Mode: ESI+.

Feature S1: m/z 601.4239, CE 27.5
mz[67.0550]=12 "C5H7+", mz[69.0343]=8 "C4H5O+", mz[79.0549]=13 "C6H7+", mz[81.0705]=18 "C6H9+", mz[91.0547]=21 "C7H7+", mz[93.0704]=33 "C7H9+", mz[95.0496]=9 "C6H7O+", mz[95.0861]=19 "C7H11+", mz[105.0703]=39 "C8H9+", mz[107.0859]=18 "C8H11+", mz[109.0651]=9 "C7H9O+", mz[117.0701]=10 "C9H9+", mz[119.0858]=40 "C9H11+", mz[121.1014]=21 "C9H13+", mz[123.0807]=15 "C8H11O+", mz[131.0855]=17 "C10H11+", mz[133.1012]=18 "C10H13+", mz[135.0806]=12 "C9H11O+", mz[137.0963]=10 "C9H13O+", mz[143.0856]=13 "C11H11+", mz[145.1012]=24 "C11H13+", mz[147.0802]=22 "C10H11O+", mz[151.0754]=14 "C9H11O2+", mz[157.1012]=19 "C12H13+", mz[159.1168]=15 "C12H15+", mz[165.0910]=37 "C10H13O2+", mz[169.1012]=8 "C13H13+", mz[171.1168]=11 "C13H15+", mz[181.1223]=9 "C11H17O2+", mz[183.1169]=9 "C14H15+", mz[203.1428]=12 "C14H19O+", mz[221.1535]=100 "C14H21O2+", mz[367.2641]=9 "C25H35O2+", mz[491.3505]=12, mz[583.4135]=12, mz[601.4243]=36 "C40H57O4+ precursor"
Assignment: Composition C40H57O4+; not identified further. Likely class: Prenol lipids. Estimated probability 0.98.

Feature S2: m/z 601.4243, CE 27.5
mz[55.0550]=13 "C4H7+", mz[57.0707]=16 "C4H9+", mz[67.0550]=24 "C5H7+", mz[79.0549]=22 "C6H7+", mz[81.0705]=34 "C6H9+", mz[83.0861]=11 "C6H11+", mz[91.0547]=27 "C7H7+", mz[93.0704]=46 "C7H9+", mz[95.0497]=17 "C6H7O+", mz[95.0859]=28 "C7H11+", mz[105.0703]=49 "C8H9+", mz[107.0860]=27 "C8H11+", mz[109.0651]=13 "C7H9O+", mz[109.1013]=14 "C8H13+", mz[117.0701]=12 "C9H9+", mz[119.0857]=44 "C9H11+", mz[121.0649]=13 "C8H9O+", mz[121.1014]=26 "C9H13+", mz[123.0808]=21 "C8H11O+", mz[131.0856]=22 "C10H11+", mz[133.1012]=28 "C10H13+", mz[137.0958]=14 "C9H13O+", mz[143.0855]=20 "C11H11+", mz[145.1011]=37 "C11H13+", mz[147.0803]=28 "C10H11O+", mz[157.1013]=25 "C12H13+", mz[159.1170]=24 "C12H15+", mz[163.1117]=12 "C11H15O+", mz[165.0910]=52 "C10H13O2+", mz[169.1012]=15 "C13H13+", mz[171.1166]=17 "C13H15+", mz[183.1169]=15 "C14H15+", mz[203.1425]=17 "C14H19O+", mz[221.1536]=100 "C14H21O2+", mz[491.3505]=13, mz[601.4263]=51 "C40H57O4+ precursor"
Assignment: Composition C40H57O4+; not identified further. Likely class: Prenol lipids. Estimated probability 0.98.

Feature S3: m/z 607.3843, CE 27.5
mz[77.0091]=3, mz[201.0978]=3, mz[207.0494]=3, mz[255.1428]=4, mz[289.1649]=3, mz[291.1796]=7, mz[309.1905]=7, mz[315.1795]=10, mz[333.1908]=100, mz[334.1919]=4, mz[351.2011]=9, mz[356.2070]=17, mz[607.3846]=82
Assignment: Not annotated.

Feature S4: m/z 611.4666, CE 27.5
mz[55.0551]=14 "C4H7+", mz[67.0550]=25 "C5H7+", mz[69.0706]=13 "C5H9+", mz[79.0549]=16 "C6H7+", mz[81.0705]=25 "C6H9+", mz[83.0864]=7 "C6H11+", mz[91.0546]=14 "C7H7+", mz[93.0704]=20 "C7H9+", mz[95.0861]=21 "C7H11+", mz[105.0703]=17 "C8H9+", mz[107.0858]=11 "C8H11+", mz[109.1015]=10 "C8H13+", mz[117.0700]=10 "C9H9+", mz[119.0857]=14 "C9H11+", mz[121.1015]=10 "C9H13+", mz[129.0700]=10 "C10H9+", mz[131.0857]=15 "C10H11+", mz[133.1012]=10 "C10H13+", mz[135.1172]=5 "C10H15+", mz[143.0854]=12 "C11H11+", mz[145.1012]=15 "C11H13+", mz[147.1165]=7 "C11H15+", mz[155.0858]=7 "C12H11+", mz[157.1014]=11 "C12H13+", mz[159.1170]=11 "C12H15+", mz[161.1331]=5 "C12H17+", mz[169.1016]=9 "C13H13+", mz[171.1167]=9 "C13H15+", mz[173.1328]=6 "C13H17+", mz[183.1169]=7 "C14H15+", mz[185.1330]=5 "C14H17+", mz[197.1327]=6 "C15H17+", mz[213.1644]=5 "C16H21+", mz[519.4178]=9, mz[593.4571]=6 "C39H61O4+", mz[611.4672]=100 "C39H63O5+ precursor"
Assignment: Composition C39H63O5+; not identified further. Estimated probability 0.99.

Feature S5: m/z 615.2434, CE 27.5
mz[55.0187]=8 "C3H3O+", mz[91.0547]=6 "C7H7+", mz[103.0546]=20 "C8H7+", mz[105.0703]=5 "C8H9+", mz[107.0495]=4, mz[118.0415]=4, mz[119.0494]=5 "C8H7O+", mz[131.0492]=20 "C9H7O+", mz[133.0649]=5 "C9H9O+", mz[137.0597]=7 "C8H9O2+", mz[147.0440]=6 "C9H7O2+", mz[148.0518]=11 "C9H8O2+•", mz[149.0600]=3, mz[161.0597]=5 "C10H9O2+", mz[163.0754]=20 "C10H11O2+", mz[167.0703]=10 "C9H11O3+", mz[177.0546]=7 "C10H9O3+", mz[181.0494]=16 "C9H9O4+", mz[191.0702]=100 "C11H11O3+", mz[209.0808]=9 "C11H13O4+", mz[221.0806]=13 "C12H13O4+", mz[359.1487]=9 "C20H23O6+", mz[389.1584]=7, mz[418.1623]=5
Assignment: C32H39O12+; most likely C32H38O12 as [M+H]+. No structure assigned. Likely class: Furanoid lignans. Estimated probability 0.96.
Candidates for C32H38O12 [M+H]+, with the chance of each: 0.18 buddlenol C, COc1cc(C(O)C(CO)Oc2c(OC)cc(C3OCC4C(c5cc(OC)c(O)c(OC)c5)OCC34)cc2OC)ccc1O; 0.82 something else

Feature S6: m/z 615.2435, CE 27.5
mz[55.0187]=6 "C3H3O+", mz[91.0547]=5 "C7H7+", mz[103.0546]=16 "C8H7+", mz[105.0702]=4, mz[118.0416]=4, mz[119.0493]=6 "C8H7O+", mz[131.0492]=17 "C9H7O+", mz[133.0648]=5 "C9H9O+", mz[137.0597]=5 "C8H9O2+", mz[147.0440]=5 "C9H7O2+", mz[148.0518]=11 "C9H8O2+•", mz[161.0598]=5 "C10H9O2+", mz[163.0753]=19 "C10H11O2+", mz[167.0702]=8 "C9H11O3+", mz[177.0546]=5 "C10H9O3+", mz[181.0495]=10 "C9H9O4+", mz[191.0702]=100 "C11H11O3+", mz[209.0809]=7 "C11H13O4+", mz[221.0808]=13 "C12H13O4+", mz[418.1621]=4
Assignment: C32H39O12+; most likely C32H38O12 as [M+H]+. No structure assigned. Likely class: Furanoid lignans. Estimated probability 0.97.
Candidates for C32H38O12 [M+H]+, with the chance of each: 0.18 buddlenol C, COc1cc(C(O)C(CO)Oc2c(OC)cc(C3OCC4C(c5cc(OC)c(O)c(OC)c5)OCC34)cc2OC)ccc1O; 0.82 something else

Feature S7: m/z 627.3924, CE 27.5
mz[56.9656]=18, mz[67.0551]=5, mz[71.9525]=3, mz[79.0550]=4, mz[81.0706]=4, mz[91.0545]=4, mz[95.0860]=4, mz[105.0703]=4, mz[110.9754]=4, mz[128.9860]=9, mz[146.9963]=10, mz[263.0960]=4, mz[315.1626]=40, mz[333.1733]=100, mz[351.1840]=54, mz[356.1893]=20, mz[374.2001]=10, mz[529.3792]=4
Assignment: Not annotated.

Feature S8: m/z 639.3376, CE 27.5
mz[55.0551]=15 "C4H7+", mz[67.0551]=28 "C5H7+", mz[69.0342]=15 "C4H5O+", mz[79.0550]=28 "C6H7+", mz[81.0342]=100 "C5H5O+", mz[81.0705]=29 "C6H9+", mz[83.0499]=23 "C5H7O+", mz[83.0862]=20 "C6H11+", mz[85.0290]=20 "C4H5O2+", mz[91.0548]=35 "C7H7+", mz[93.0704]=22 "C7H9+", mz[95.0496]=28 "C6H7O+", mz[95.0862]=11 "C7H11+", mz[97.0290]=12 "C5H5O2+", mz[105.0704]=23 "C8H9+", mz[107.0495]=11 "C7H7O+", mz[107.0857]=11 "C8H11+", mz[109.0288]=16 "C6H5O2+", mz[111.0444]=13 "C6H7O2+", mz[111.0808]=11 "C7H11O+", mz[119.0859]=21 "C9H11+", mz[121.1016]=11 "C9H13+", mz[129.0702]=11 "C10H9+", mz[131.0857]=12 "C10H11+", mz[147.1168]=15 "C11H15+", mz[157.1014]=11 "C12H13+", mz[175.1121]=14 "C12H15O+", mz[193.1223]=42 "C12H17O2+", mz[211.1329]=65 "C12H19O3+", mz[267.1595]=22 "C15H23O4+", mz[285.1698]=12 "C15H25O5+", mz[355.1796]=9, mz[477.2823]=10, mz[495.2962]=11 "C27H43O8+", mz[621.3248]=12, mz[639.3387]=45 "C33H51O12+ precursor"
Assignment: Best ion formula, uncertain: C33H51O12+. Estimated probability 0.81.

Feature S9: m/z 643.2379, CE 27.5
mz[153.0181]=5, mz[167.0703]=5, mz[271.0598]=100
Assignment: Not annotated.

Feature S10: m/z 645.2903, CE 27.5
mz[55.0551]=21 "C4H7+", mz[67.0551]=23 "C5H7+", mz[79.0549]=23 "C6H7+", mz[81.0706]=23 "C6H9+", mz[83.0498]=11 "C5H7O+", mz[83.0864]=11 "C6H11+", mz[91.0548]=23 "C7H7+", mz[93.0703]=19 "C7H9+", mz[95.0497]=100 "C6H7O+", mz[95.0861]=14 "C7H11+", mz[97.1017]=9 "C7H13+", mz[105.0703]=17 "C8H9+", mz[107.0496]=16 "C7H7O+", mz[107.0859]=10 "C8H11+", mz[117.0703]=9 "C9H9+", mz[119.0858]=16 "C9H11+", mz[121.0650]=16 "C8H9O+", mz[121.1013]=9 "C9H13+", mz[131.0857]=12 "C10H11+", mz[133.0284]=12 "C8H5O2+", mz[133.1011]=9 "C10H13+", mz[145.1011]=9 "C11H13+", mz[147.0805]=11 "C10H11O+", mz[161.0232]=10 "C9H5O3+", mz[163.0389]=9 "C9H7O3+", mz[163.1118]=28 "C11H15O+", mz[179.0341]=11 "C9H7O4+", mz[223.1329]=44 "C13H19O3+", mz[273.1855]=12 "C18H25O2+", mz[275.2005]=10 "C18H27O2+", mz[365.1373]=21, mz[383.1490]=43 "C22H23O6+", mz[435.2168]=96 "C27H31O5+", mz[453.2272]=92 "C27H33O6+", mz[575.2114]=11, mz[645.2878]=25 "C34H45O12+ precursor"
Assignment: Composition C34H45O12+; not identified further. Estimated probability 0.95.

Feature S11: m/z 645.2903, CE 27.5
mz[55.0551]=21 "C4H7+", mz[67.0550]=27 "C5H7+", mz[79.0549]=30 "C6H7+", mz[81.0340]=9 "C5H5O+", mz[81.0705]=25 "C6H9+", mz[83.0498]=12 "C5H7O+", mz[83.0861]=9 "C6H11+", mz[91.0547]=21 "C7H7+", mz[93.0704]=19 "C7H9+", mz[95.0496]=100 "C6H7O+", mz[95.0860]=14 "C7H11+", mz[105.0703]=16 "C8H9+", mz[107.0493]=18 "C7H7O+", mz[107.0860]=12 "C8H11+", mz[111.0443]=11 "C6H7O2+", mz[117.0701]=10 "C9H9+", mz[119.0857]=14 "C9H11+", mz[121.0649]=13 "C8H9O+", mz[121.1014]=9 "C9H13+", mz[131.0858]=11 "C10H11+", mz[133.0284]=14 "C8H5O2+", mz[145.1010]=15 "C11H13+", mz[147.0806]=9 "C10H11O+", mz[159.1166]=10 "C12H15+", mz[161.0233]=9 "C9H5O3+", mz[163.0387]=11 "C9H7O3+", mz[163.1118]=24 "C11H15O+", mz[179.0337]=15 "C9H7O4+", mz[223.1328]=50 "C13H19O3+", mz[275.2018]=9 "C18H27O2+", mz[365.1382]=21 "C22H21O5+", mz[383.1483]=37, mz[435.2163]=86 "C27H31O5+", mz[453.2270]=75 "C27H33O6+", mz[575.2119]=23 "C29H35O12+", mz[645.2886]=42 "C34H45O12+ precursor"
Assignment: Composition C34H45O12+; not identified further. Estimated probability 0.95.

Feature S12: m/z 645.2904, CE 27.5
mz[55.0551]=30 "C4H7+", mz[67.0551]=38 "C5H7+", mz[69.0706]=15 "C5H9+", mz[75.0447]=22 "C3H7O2+", mz[79.0549]=31 "C6H7+", mz[81.0704]=35 "C6H9+", mz[91.0549]=34 "C7H7+", mz[93.0706]=32 "C7H9+", mz[95.0496]=79 "C6H7O+", mz[95.0860]=27 "C7H11+", mz[105.0704]=29 "C8H9+", mz[107.0496]=13 "C7H7O+", mz[107.0859]=21 "C8H11+", mz[109.1014]=21 "C8H13+", mz[117.0701]=19 "C9H9+", mz[119.0859]=31 "C9H11+", mz[121.1014]=21 "C9H13+", mz[129.0697]=14 "C10H9+", mz[131.0856]=27 "C10H11+", mz[133.1014]=25 "C10H13+", mz[145.1011]=20 "C11H13+", mz[149.0962]=14 "C10H13O+", mz[159.1165]=16 "C12H15+", mz[161.0237]=17 "C9H5O3+", mz[163.1119]=26 "C11H15O+", mz[173.0235]=15, mz[173.1325]=19 "C13H17+", mz[184.0730]=14 "C9H12O4+•", mz[223.1327]=34 "C13H19O3+", mz[223.1692]=34 "C14H23O2+", mz[263.2004]=19 "C17H27O2+", mz[273.1846]=17 "C18H25O2+", mz[365.1391]=26 "C22H21O5+", mz[383.1484]=41, mz[435.2164]=100 "C27H31O5+", mz[453.2284]=60 "C27H33O6+"
Assignment: Composition C34H45O12+; not identified further. Estimated probability 0.95.

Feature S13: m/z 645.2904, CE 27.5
mz[55.0552]=7 "C4H7+", mz[67.0550]=16 "C5H7+", mz[69.0708]=7 "C5H9+", mz[79.0550]=21 "C6H7+", mz[81.0705]=24 "C6H9+", mz[91.0548]=19 "C7H7+", mz[93.0705]=18 "C7H9+", mz[95.0496]=7 "C6H7O+", mz[95.0860]=9 "C7H11+", mz[105.0703]=15 "C8H9+", mz[107.0497]=7 "C7H7O+", mz[107.0859]=9 "C8H11+", mz[109.0651]=8 "C7H9O+", mz[117.0703]=11 "C9H9+", mz[119.0856]=10 "C9H11+", mz[121.0652]=7 "C8H9O+", mz[121.1017]=7 "C9H13+", mz[129.0699]=7 "C10H9+", mz[131.0858]=18 "C10H11+", mz[133.0652]=6 "C9H9O+", mz[133.1014]=8 "C10H13+", mz[143.0854]=7 "C11H11+", mz[145.1013]=11 "C11H13+", mz[147.0804]=7 "C10H11O+", mz[159.1170]=7 "C12H15+", mz[161.0964]=5 "C11H13O+", mz[163.0389]=10 "C9H7O3+", mz[173.0234]=10, mz[187.0391]=5 "C11H7O3+", mz[199.0386]=6 "C12H7O3+", mz[273.1849]=11 "C18H25O2+", mz[274.1929]=10 "C18H26O2+•", mz[367.1534]=6, mz[379.1530]=10, mz[417.2058]=28 "C27H29O4+", mz[435.2169]=100 "C27H31O5+"
Assignment: Composition C34H45O12+; not identified further. Estimated probability 0.95.

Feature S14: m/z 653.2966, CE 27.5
mz[391.1908]=6 "C25H27O4+", mz[392.2009]=2 "C28H26NO+", mz[405.2076]=9, mz[406.2155]=9, mz[419.2246]=4 "C28H27N4+", mz[420.2307]=7, mz[421.2384]=12, mz[433.1951]=5 "C34H25+", mz[436.1855]=3, mz[447.2188]=2, mz[449.1996]=2, mz[450.2057]=3, mz[452.2195]=3 "C25H30N3O5+", mz[460.2274]=3 "C32H30NO2+", mz[465.2287]=43, mz[473.1934]=3, mz[475.2519]=2, mz[479.2443]=9, mz[480.2523]=4, mz[487.2137]=2, mz[488.2210]=5, mz[491.2121]=2, mz[492.2172]=2 "C32H30NO4+", mz[501.2315]=2, mz[503.2441]=52, mz[504.2480]=2, mz[505.2221]=2, mz[507.2758]=4, mz[535.2706]=45, mz[551.2649]=6 "C33H35N4O4+", mz[561.2509]=4 "C34H33N4O4+", mz[579.2600]=40 "C34H35N4O5+", mz[593.2792]=2, mz[594.2830]=21, mz[621.2703]=25 "C36H37N4O6+", mz[653.2968]=100 "C37H41N4O7+ precursor"
Assignment: C37H41N4O7+; most likely C37H40N4O7 as [M+H]+. No structure assigned. Likely class: Tetrapyrroles and derivatives. Estimated probability 0.93.
Candidates for C37H40N4O7 [M+H]+, with the chance of each: 0.30 C=Cc1c(C)c2cc3nc(c4c5nc(cc6[nH]c(cc1[nH]2)c(C)c6CC)C(C)=C5C(=O)OC4(OC)C(=O)OC)C(CCC(=O)OC)C3C; 0.24 C=Cc1c2[nH]c(c1C)C=C1N=C(C(=C(O)C(=O)OC)C3=NC(=CC4=NC(=C2)C(C)=C4CC)C(C)=C3C(=O)OC)C(CCC(=O)OC)C1C; 0.03 CCC1=C(C=O)c2cc3[nH]c(cc4nc(c5c6[nH]c(cc1n2)c(C)c6C(=O)C5(OC)C(=O)OC)C(CCC(=O)OC)C4C)c(C)c3CC (in silico); 0.43 something else

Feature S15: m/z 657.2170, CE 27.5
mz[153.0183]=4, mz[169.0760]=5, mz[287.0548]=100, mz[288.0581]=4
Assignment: No confident match or formula.

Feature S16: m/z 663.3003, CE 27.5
mz[55.0550]=14 "C4H7+", mz[67.0551]=21 "C5H7+", mz[69.0707]=9 "C5H9+", mz[79.0549]=25 "C6H7+", mz[81.0340]=11 "C5H5O+", mz[81.0705]=52 "C6H9+", mz[91.0548]=23 "C7H7+", mz[93.0705]=21 "C7H9+", mz[95.0496]=18 "C6H7O+", mz[95.0860]=7 "C7H11+", mz[97.0654]=6 "C6H9O+", mz[105.0700]=14 "C8H9+", mz[107.0495]=10 "C7H7O+", mz[107.0858]=12 "C8H11+", mz[109.0650]=10 "C7H9O+", mz[117.0697]=13 "C9H9+", mz[119.0857]=26 "C9H11+", mz[121.0648]=10 "C8H9O+", mz[121.1013]=9 "C9H13+", mz[123.0803]=11 "C8H11O+", mz[131.0858]=8 "C10H11+", mz[135.0799]=7 "C9H11O+", mz[145.1008]=11 "C11H13+", mz[147.0800]=11 "C10H11O+", mz[157.1012]=6 "C12H13+", mz[161.0951]=6, mz[163.0389]=15 "C9H7O3+", mz[163.1116]=7 "C11H15O+", mz[173.0240]=8, mz[199.0394]=8 "C12H7O3+", mz[273.1858]=20 "C18H25O2+", mz[291.1954]=100 "C18H27O3+", mz[292.2013]=10, mz[435.2161]=18, mz[453.2252]=9, mz[466.2850]=8
Assignment: Composition C34H47O13+; not identified further. Estimated probability 0.95.

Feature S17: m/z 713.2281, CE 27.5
mz[69.0343]=9 "C4H5O+", mz[79.0549]=8 "C6H7+", mz[81.0342]=7 "C5H5O+", mz[85.0292]=5 "C4H5O2+", mz[91.0549]=3, mz[93.0705]=5 "C7H9+", mz[95.0497]=56 "C6H7O+", mz[97.0289]=13 "C5H5O2+", mz[103.0547]=7 "C8H7+", mz[107.0495]=57 "C7H7O+", mz[109.0288]=38 "C6H5O2+", mz[109.0651]=3, mz[121.0650]=12 "C8H9O+", mz[123.0443]=12 "C7H7O2+", mz[125.0235]=53 "C6H5O3+", mz[125.0596]=4 "C7H9O2+", mz[127.0392]=6 "C6H7O3+", mz[131.0495]=6 "C9H7O+", mz[135.0442]=5 "C8H7O2+", mz[149.0598]=19 "C9H9O2+", mz[151.0390]=100 "C8H7O3+", mz[153.0546]=10 "C8H9O3+", mz[159.0442]=5 "C10H7O2+", mz[177.0547]=42 "C10H9O3+", mz[195.0653]=75 "C10H11O4+", mz[213.0757]=9 "C10H13O5+", mz[295.0811]=3, mz[321.0959]=4, mz[339.1074]=12 "C16H19O8+", mz[357.1175]=8
Assignment: Composition C32H41O18+; not identified further. Estimated probability 0.99.

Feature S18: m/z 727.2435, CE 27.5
mz[53.0393]=6 "C4H5+", mz[69.0343]=10 "C4H5O+", mz[71.0135]=4, mz[79.0549]=15 "C6H7+", mz[81.0341]=12 "C5H5O+", mz[85.0289]=5 "C4H5O2+", mz[91.0548]=6 "C7H7+", mz[93.0705]=6 "C7H9+", mz[95.0496]=39 "C6H7O+", mz[97.0289]=11 "C5H5O2+", mz[103.0545]=14 "C8H7+", mz[107.0495]=60 "C7H7O+", mz[109.0287]=97 "C6H5O2+", mz[109.0652]=5 "C7H9O+", mz[111.0444]=5 "C6H7O2+", mz[121.0650]=18 "C8H9O+", mz[123.0442]=15 "C7H7O2+", mz[125.0234]=41 "C6H5O3+", mz[127.0392]=11 "C6H7O3+", mz[131.0491]=10 "C9H7O+", mz[135.0444]=5 "C8H7O2+", mz[137.0594]=4 "C8H9O2+", mz[139.0389]=44 "C7H7O3+", mz[149.0597]=29 "C9H9O2+", mz[151.0389]=81 "C8H7O3+", mz[153.0545]=10 "C8H9O3+", mz[159.0440]=13 "C10H7O2+", mz[165.0547]=64 "C9H9O3+", mz[167.0703]=8 "C9H11O3+", mz[177.0546]=100 "C10H9O3+", mz[191.0701]=10 "C11H11O3+", mz[195.0651]=48 "C10H11O4+", mz[209.0807]=49 "C11H13O4+", mz[213.0753]=6 "C10H13O5+", mz[321.0957]=6, mz[339.1073]=12 "C16H19O8+"
Assignment: Composition C33H43O18+; not identified further. Estimated probability 0.94.

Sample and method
Study organism: Lonicera japonica
Acquired on: Q Exactive
Data set: Reference metabolome of Lonicera japonica, several tissues, redundant spectra removed
